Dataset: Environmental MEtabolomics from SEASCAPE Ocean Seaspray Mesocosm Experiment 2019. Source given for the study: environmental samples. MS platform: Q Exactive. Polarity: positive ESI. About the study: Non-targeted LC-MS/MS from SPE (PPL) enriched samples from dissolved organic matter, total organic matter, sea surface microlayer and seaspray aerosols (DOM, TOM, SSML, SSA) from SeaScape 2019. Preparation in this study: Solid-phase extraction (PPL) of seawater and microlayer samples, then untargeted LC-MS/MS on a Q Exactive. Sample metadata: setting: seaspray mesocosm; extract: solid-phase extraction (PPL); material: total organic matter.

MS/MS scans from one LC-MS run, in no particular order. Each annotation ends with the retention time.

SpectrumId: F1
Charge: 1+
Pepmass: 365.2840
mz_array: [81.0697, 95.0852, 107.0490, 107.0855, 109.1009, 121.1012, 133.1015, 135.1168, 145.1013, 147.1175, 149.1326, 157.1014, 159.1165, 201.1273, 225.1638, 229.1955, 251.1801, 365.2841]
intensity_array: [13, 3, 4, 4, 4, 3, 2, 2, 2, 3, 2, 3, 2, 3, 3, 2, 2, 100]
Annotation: Tentative composition C26H37O+. (p = 0.82). It comes off at 1325 s.
Fragment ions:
365.2841: C26H37O+ precursor
251.1801: C19H23+ loss of C7H14O
229.1955: C17H25+ loss of C9H12O
225.1638: C17H21+ loss of C9H16O
201.1273: C14H17O+ loss of C12H20
159.1165: C12H15+
157.1014: C12H13+
149.1326: C11H17+
147.1175: C11H15+
145.1013: C11H13+
135.1168: C10H15+
133.1015: C10H13+
121.1012: C9H13+
109.1009: C8H13+
107.0855: C8H11+
107.0490: C7H7O+
95.0852: C7H11+
81.0697: C6H9+

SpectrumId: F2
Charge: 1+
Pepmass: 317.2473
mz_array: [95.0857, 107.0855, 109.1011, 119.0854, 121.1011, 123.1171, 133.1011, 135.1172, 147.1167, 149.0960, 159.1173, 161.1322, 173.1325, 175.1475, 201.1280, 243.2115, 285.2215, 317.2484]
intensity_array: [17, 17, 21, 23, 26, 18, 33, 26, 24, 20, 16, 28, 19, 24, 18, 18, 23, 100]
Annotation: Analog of FA 20:5 ethyl ester; mass difference -14.0157, -CH2. 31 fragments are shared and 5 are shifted. Formula C21H32O2, [M+H]+. Likely change: one CH2 fewer (demethylated form or lower homolog). It comes off at 1282 s.
Fragment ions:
317.2484: C21H33O2+ precursor
285.2215: C20H29O+ loss of CH4O
243.2115: C18H27+ loss of C3H6O2
201.1280: C14H17O+ loss of C7H16O
175.1475: C13H19+ loss of C8H14O2
173.1325: C13H17+ loss of C8H16O2
161.1322: C12H17+ loss of C9H16O2
159.1173: C12H15+ loss of C9H18O2
149.0960: C10H13O+ loss of C11H20O
147.1167: C11H15+ loss of C10H18O2
135.1172: C10H15+ loss of C11H18O2
133.1011: C10H13+ loss of C11H20O2
123.1171: C9H15+ loss of C12H18O2
121.1011: C9H13+ loss of C12H20O2
119.0854: C9H11+ loss of C12H22O2
109.1011: C8H13+
107.0855: C8H11+
95.0857: C7H11+

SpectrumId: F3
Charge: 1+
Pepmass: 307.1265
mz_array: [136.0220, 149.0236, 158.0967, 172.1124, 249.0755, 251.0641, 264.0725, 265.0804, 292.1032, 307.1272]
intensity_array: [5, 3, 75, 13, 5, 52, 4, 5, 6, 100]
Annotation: Ion C19H19N2S+, likely [M+H]+ of C19H18N2S; structure open. Likely class: Quinolines and derivatives. (p = 0.91). It comes off at 1237 s.
Ranked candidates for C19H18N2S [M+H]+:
2-(2,2,4-trimethylquinolin-1-yl)-1,3-benzothiazole, CC1=CC(C)(C)N(c2nc3ccccc3s2)c2ccccc21 (0.36)
other (0.64)
Fragment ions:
307.1272: C19H19N2S+ precursor
251.0641: C15H11N2S+ loss of C4H8
172.1124: C12H14N+ loss of C7H5NS
158.0967: C11H12N+ loss of C8H7NS
136.0220: C7H6NS+ loss of C12H13N

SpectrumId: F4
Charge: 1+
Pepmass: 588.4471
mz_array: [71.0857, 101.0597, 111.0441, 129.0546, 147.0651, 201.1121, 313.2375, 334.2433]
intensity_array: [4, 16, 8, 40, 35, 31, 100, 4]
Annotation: Ion C32H62NO8+, likely [M+NH4]+ of C32H58O8; structure open. (p = 0.97). It comes off at 1334 s.
Fragment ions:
313.2375: C18H33O4+
201.1121: C10H17O4+
147.0651: C6H11O4+
129.0546: C6H9O3+
111.0441: C6H7O2+
101.0597: C5H9O2+

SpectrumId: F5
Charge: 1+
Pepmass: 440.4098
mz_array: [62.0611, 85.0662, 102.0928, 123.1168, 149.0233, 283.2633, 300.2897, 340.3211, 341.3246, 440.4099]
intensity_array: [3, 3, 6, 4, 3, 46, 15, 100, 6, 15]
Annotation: Ion C27H54NO3+, likely [M+H]+ of C27H53NO3; structure open. Likely class: Fatty Acyls. (p = 0.96). It comes off at 1067 s.
Ranked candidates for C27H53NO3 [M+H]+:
CCCCCCCCCCCCCCCC(=O)OCCN1C(C)(C)CC(O)CC1(C)C (in silico) (0.20)
other (0.80)
Fragment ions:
440.4099: C27H54NO3+ precursor
340.3211: C21H42NO2+ loss of C6H12O
300.2897: C18H38NO2+ loss of C9H16O
283.2633: C18H35O2+ loss of C9H19NO
123.1168: C9H15+

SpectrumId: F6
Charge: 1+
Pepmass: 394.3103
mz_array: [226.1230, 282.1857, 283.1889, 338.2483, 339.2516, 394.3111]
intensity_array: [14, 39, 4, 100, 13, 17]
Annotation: Ion C27H40NO+, likely [M+H]+ of C27H39NO; structure open. (p = 0.95). It comes off at 1298 s.
Fragment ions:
394.3111: C27H40NO+ precursor
338.2483: C23H32NO+ loss of C4H8
282.1857: C19H24NO+ loss of C8H16
226.1230: C15H16NO+ loss of C12H24

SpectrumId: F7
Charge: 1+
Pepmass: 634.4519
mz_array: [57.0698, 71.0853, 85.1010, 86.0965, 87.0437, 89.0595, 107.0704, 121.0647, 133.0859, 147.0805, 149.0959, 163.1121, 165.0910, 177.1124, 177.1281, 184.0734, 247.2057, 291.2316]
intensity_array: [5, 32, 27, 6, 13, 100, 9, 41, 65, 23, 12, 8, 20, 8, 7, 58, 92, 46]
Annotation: Level 4: C33H64NO10+. It comes off at 1162 s.
Fragment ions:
291.2316: C19H31O2+
247.2057: C17H27O+
184.0734: C9H12O4+•
177.1281: C12H17O+
177.1124: C8H17O4+
165.0910: C10H13O2+
163.1121: C11H15O+
149.0959: C10H13O+
147.0805: C10H11O+
133.0859: C6H13O3+
121.0647: C8H9O+
107.0704: C4H11O3+
89.0595: C4H9O2+
87.0437: C4H7O2+
85.1010: C6H13+
71.0853: C5H11+
57.0698: C4H9+

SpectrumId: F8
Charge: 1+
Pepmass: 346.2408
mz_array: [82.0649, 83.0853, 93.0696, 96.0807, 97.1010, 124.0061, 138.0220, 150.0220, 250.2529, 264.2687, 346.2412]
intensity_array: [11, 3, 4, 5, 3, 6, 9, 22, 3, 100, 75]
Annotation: Composition C18H36NO3S+; not identified further. (p = 0.97). It comes off at 1341 s.
Fragment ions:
346.2412: C18H36NO3S+ precursor
264.2687: C18H34N+ loss of H2O3S
150.0220: C4H8NO3S+ loss of C14H28
138.0220: C3H8NO3S+
124.0061: C2H6NO3S+
96.0807: C6H10N+
82.0649: C5H8N+

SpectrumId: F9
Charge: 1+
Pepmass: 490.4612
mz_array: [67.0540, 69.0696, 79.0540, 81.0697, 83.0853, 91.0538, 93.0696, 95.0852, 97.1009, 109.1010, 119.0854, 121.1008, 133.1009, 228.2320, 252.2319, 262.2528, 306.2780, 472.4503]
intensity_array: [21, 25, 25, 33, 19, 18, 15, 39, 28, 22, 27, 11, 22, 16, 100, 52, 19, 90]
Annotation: Composition C32H60NO2+; not identified further. (p = 0.99). It comes off at 1287 s.
Fragment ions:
472.4503: C32H58NO+ loss of H2O
262.2528: C18H32N+
252.2319: C16H30NO+
228.2320: C14H30NO+
133.1009: C10H13+
121.1008: C9H13+
119.0854: C9H11+
109.1010: C8H13+
97.1009: C7H13+
95.0852: C7H11+
93.0696: C7H9+
91.0538: C7H7+
83.0853: C6H11+
81.0697: C6H9+
79.0540: C6H7+
69.0696: C5H9+
67.0540: C5H7+

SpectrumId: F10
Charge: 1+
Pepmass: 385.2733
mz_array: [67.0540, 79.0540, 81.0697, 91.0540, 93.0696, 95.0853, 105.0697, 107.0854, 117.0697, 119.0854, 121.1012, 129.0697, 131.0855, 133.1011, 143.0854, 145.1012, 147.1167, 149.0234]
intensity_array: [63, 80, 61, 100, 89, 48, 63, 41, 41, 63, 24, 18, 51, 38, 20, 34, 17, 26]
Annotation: Composition C25H37O3+; not identified further. May be an in-source fragment. (p = 0.99). It comes off at 1063 s.
Fragment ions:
149.0234: C8H5O3+
147.1167: C11H15+
145.1012: C11H13+
143.0854: C11H11+
133.1011: C10H13+
131.0855: C10H11+
129.0697: C10H9+
121.1012: C9H13+
119.0854: C9H11+
117.0697: C9H9+
107.0854: C8H11+
105.0697: C8H9+
95.0853: C7H11+
93.0696: C7H9+
91.0540: C7H7+
81.0697: C6H9+
79.0540: C6H7+
67.0540: C5H7+

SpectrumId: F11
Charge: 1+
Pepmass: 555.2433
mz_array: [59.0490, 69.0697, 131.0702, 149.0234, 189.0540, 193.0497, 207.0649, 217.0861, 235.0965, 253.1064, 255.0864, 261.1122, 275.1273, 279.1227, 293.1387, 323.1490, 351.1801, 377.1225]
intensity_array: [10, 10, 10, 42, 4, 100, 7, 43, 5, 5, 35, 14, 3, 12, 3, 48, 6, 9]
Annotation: Tentative composition C27H39O12+. (p = 0.61). It comes off at 865 s.
Fragment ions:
377.1225: C19H21O8+ loss of C8H18O4
351.1801: C19H27O6+
323.1490: C17H23O6+
279.1227: C15H19O5+
261.1122: C15H17O4+
255.0864: C12H15O6+
253.1064: C13H17O5+
235.0965: C13H15O4+
217.0861: C13H13O3+
207.0649: C11H11O4+
193.0497: C10H9O4+
189.0540: C11H9O3+
149.0234: C8H5O3+
131.0702: C6H11O3+
69.0697: C5H9+
59.0490: C3H7O+

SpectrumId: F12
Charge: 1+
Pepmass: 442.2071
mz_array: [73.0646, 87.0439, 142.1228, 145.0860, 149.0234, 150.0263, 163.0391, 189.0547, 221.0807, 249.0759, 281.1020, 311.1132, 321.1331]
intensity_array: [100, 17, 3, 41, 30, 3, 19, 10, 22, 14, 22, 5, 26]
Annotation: Ion C21H32NO9+, likely [M+NH4]+ of C21H28O9; structure open. (p = 0.91). It comes off at 1086 s.
Fragment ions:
321.1331: C17H21O6+ loss of C4H11NO3
311.1132: C15H19O7+ loss of C6H13NO2
281.1020: C14H17O6+ loss of C7H15NO3
249.0759: C13H13O5+ loss of C8H19NO4
221.0807: C12H13O4+
189.0547: C11H9O3+
163.0391: C9H7O3+
149.0234: C8H5O3+
145.0860: C7H13O3+
87.0439: C4H7O2+
73.0646: C4H9O+

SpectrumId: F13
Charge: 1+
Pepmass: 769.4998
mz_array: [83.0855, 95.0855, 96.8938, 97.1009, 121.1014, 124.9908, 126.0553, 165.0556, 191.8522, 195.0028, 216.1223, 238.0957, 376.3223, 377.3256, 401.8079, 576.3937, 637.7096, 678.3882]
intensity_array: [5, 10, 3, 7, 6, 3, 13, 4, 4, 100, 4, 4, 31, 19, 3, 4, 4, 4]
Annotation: Tentative composition C40H75NaO10P+. It comes off at 1427 s.
Fragment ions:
377.3256: C21H45O5+
195.0028: C3H9NaO6P+
121.1014: C9H13+
97.1009: C7H13+
95.0855: C7H11+
83.0855: C6H11+

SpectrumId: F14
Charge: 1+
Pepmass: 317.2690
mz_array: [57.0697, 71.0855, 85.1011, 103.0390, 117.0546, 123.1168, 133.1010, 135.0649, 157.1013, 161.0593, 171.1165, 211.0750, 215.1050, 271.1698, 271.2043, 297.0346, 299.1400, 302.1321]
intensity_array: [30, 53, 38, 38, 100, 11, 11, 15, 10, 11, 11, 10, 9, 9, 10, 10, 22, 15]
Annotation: Ion C18H37O4+, likely [M+H]+ of C18H36O4; structure open. (p = 0.93). It comes off at 1250 s.
Fragment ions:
135.0649: C5H11O4+ loss of C13H26
133.1010: C10H13+ loss of C8H24O4
123.1168: C9H15+ loss of C9H22O4
117.0546: C5H9O3+
103.0390: C4H7O3+
85.1011: C6H13+
71.0855: C5H11+
57.0697: C4H9+

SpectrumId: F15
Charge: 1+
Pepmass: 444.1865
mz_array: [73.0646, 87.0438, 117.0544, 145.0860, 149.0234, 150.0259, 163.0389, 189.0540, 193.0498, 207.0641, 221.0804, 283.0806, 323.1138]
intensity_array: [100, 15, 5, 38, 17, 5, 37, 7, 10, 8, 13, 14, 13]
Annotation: Ion C20H30NO10+, likely [M+NH4]+ of C20H26O10; structure open. (p = 0.98). It comes off at 917 s.
Fragment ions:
283.0806: C13H15O7+ loss of C7H15NO3
221.0804: C12H13O4+
193.0498: C10H9O4+
189.0540: C11H9O3+
163.0389: C9H7O3+
149.0234: C8H5O3+
145.0860: C7H13O3+
117.0544: C5H9O3+
87.0438: C4H7O2+
73.0646: C4H9O+

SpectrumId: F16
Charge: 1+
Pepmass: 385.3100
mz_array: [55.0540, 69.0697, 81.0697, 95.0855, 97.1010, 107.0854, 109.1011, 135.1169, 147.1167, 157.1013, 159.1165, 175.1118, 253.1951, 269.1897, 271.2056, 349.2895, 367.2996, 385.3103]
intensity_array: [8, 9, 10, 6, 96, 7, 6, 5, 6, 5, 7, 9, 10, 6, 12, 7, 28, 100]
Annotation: Composition C26H41O2+; not identified further. Likely class: Steroids and steroid derivatives. (p = 1.00). It comes off at 1275 s.
Fragment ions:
385.3103: C26H41O2+ precursor
367.2996: C26H39O+ loss of H2O
349.2895: C26H37+ loss of 2 H2O
271.2056: C19H27O+ loss of C7H14O
269.1897: C19H25O+ loss of C7H16O
253.1951: C19H25+ loss of C7H16O2
175.1118: C12H15O+
159.1165: C12H15+
157.1013: C12H13+
147.1167: C11H15+
135.1169: C10H15+
109.1011: C8H13+
107.0854: C8H11+
97.1010: C7H13+
95.0855: C7H11+
81.0697: C6H9+
69.0697: C5H9+
55.0540: C4H7+

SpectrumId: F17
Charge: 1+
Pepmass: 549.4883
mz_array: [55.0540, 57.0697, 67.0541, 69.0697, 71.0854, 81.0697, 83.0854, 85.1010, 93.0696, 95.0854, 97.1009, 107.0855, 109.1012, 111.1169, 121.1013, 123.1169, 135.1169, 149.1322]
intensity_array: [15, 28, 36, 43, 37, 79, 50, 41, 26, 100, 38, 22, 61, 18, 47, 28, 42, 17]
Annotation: Ion C35H65O4+, likely [M+H-H2O]+ of C35H66O5; structure open. Likely class: Glycerolipids. (p = 0.90). It comes off at 1491 s.
Fragment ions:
149.1322: C11H17+
135.1169: C10H15+
123.1169: C9H15+
121.1013: C9H13+
111.1169: C8H15+
109.1012: C8H13+
107.0855: C8H11+
97.1009: C7H13+
95.0854: C7H11+
93.0696: C7H9+
85.1010: C6H13+
83.0854: C6H11+
81.0697: C6H9+
71.0854: C5H11+
69.0697: C5H9+
67.0541: C5H7+
57.0697: C4H9+
55.0540: C4H7+

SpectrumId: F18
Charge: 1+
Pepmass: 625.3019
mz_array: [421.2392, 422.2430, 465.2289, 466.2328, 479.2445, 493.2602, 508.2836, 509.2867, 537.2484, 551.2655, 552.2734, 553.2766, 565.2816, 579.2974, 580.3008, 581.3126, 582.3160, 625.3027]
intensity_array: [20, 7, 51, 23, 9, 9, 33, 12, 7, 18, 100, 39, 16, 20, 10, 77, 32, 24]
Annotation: Ion C36H41N4O6+, likely [M+H]+ of C36H40N4O6; structure open. Likely class: Tetrapyrroles and derivatives. (p = 0.96). It comes off at 1209 s.
Ranked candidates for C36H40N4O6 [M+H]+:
C=Cc1c(C)c2cc3nc(c(CC(=O)OC)c4nc(cc5[nH]c(cc1[nH]2)c(C)c5CC)C(C)=C4C(=O)O)C(CCC(=O)OC)C3C (0.22)
other (0.78)
Fragment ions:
625.3027: C36H41N4O6+ precursor
581.3126: C35H41N4O4+ loss of CO2
579.2974: C35H39N4O4+ loss of CH2O2
565.2816: C34H37N4O4+ loss of C2H4O2
552.2734: C35H38NO5+ loss of CH3N3O
551.2655: C33H35N4O4+ loss of C3H6O2
537.2484: C32H33N4O4+ loss of C4H8O2
508.2836: C34H38NO3+ loss of C2H3N3O3
493.2602: C31H33N4O2+ loss of C5H8O4
479.2445: C30H31N4O2+ loss of C6H10O4
465.2289: C29H29N4O2+ loss of C7H12O4
421.2392: C28H29N4+

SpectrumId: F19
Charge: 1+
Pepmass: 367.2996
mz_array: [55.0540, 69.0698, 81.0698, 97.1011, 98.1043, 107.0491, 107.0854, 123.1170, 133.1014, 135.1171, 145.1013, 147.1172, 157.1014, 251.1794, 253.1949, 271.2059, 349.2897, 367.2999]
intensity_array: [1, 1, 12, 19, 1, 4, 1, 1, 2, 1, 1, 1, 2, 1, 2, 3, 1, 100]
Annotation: Composition C26H39O+; not identified further. Likely class: Steroids and steroid derivatives. (p = 1.00). It comes off at 1372 s.
Fragment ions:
367.2999: C26H39O+ precursor
349.2897: C26H37+ loss of H2O
271.2059: C19H27O+ loss of C7H12
253.1949: C19H25+ loss of C7H14O
251.1794: C19H23+ loss of C7H16O
157.1014: C12H13+
147.1172: C11H15+
145.1013: C11H13+
135.1171: C10H15+
133.1014: C10H13+
123.1170: C9H15+
107.0854: C8H11+
107.0491: C7H7O+
97.1011: C7H13+
81.0698: C6H9+
69.0698: C5H9+
55.0540: C4H7+

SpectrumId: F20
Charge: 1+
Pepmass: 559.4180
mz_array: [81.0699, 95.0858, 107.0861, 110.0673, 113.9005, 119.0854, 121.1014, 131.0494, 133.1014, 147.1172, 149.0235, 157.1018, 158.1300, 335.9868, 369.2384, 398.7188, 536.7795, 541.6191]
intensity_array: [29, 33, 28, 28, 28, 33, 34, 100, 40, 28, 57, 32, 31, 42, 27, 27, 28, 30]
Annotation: Ion C29H60NaO8+, likely [M+Na]+ of C29H60O8; structure open. Another ion of the same compound would help confirm this. (p = 0.91). It comes off at 1264 s.
Fragment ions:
157.1018: C12H13+
147.1172: C11H15+
133.1014: C10H13+
131.0494: C9H7O+
121.1014: C9H13+
119.0854: C9H11+
107.0861: C8H11+
95.0858: C7H11+
81.0699: C6H9+

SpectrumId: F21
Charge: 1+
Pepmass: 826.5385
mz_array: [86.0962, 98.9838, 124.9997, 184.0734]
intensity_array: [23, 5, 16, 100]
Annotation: Lipid PC 40:10 (C48H76NO8P, [M+H]+); chains and positions are not fixed. (p = 0.97). It comes off at 1302 s.
Fragment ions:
184.0734: C5H15NO4P+
124.9997: C2H6O4P+
98.9838: H4O4P+
86.0962: C5H12N+

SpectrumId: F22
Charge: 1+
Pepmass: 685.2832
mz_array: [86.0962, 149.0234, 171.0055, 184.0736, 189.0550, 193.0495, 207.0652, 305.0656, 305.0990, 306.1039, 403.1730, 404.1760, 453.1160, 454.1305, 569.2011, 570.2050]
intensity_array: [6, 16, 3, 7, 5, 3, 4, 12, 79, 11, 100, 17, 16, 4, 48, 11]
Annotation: Ion C34H46NaO13+, likely [M+Na]+ of C34H46O13; structure open. (p = 0.94). It comes off at 1069 s.
Fragment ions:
453.1160: C22H22NaO9+
403.1730: C20H28NaO7+
305.0990: C14H18NaO6+
305.0656: C15H13O7+
207.0652: C11H11O4+
189.0550: C11H9O3+
149.0234: C8H5O3+
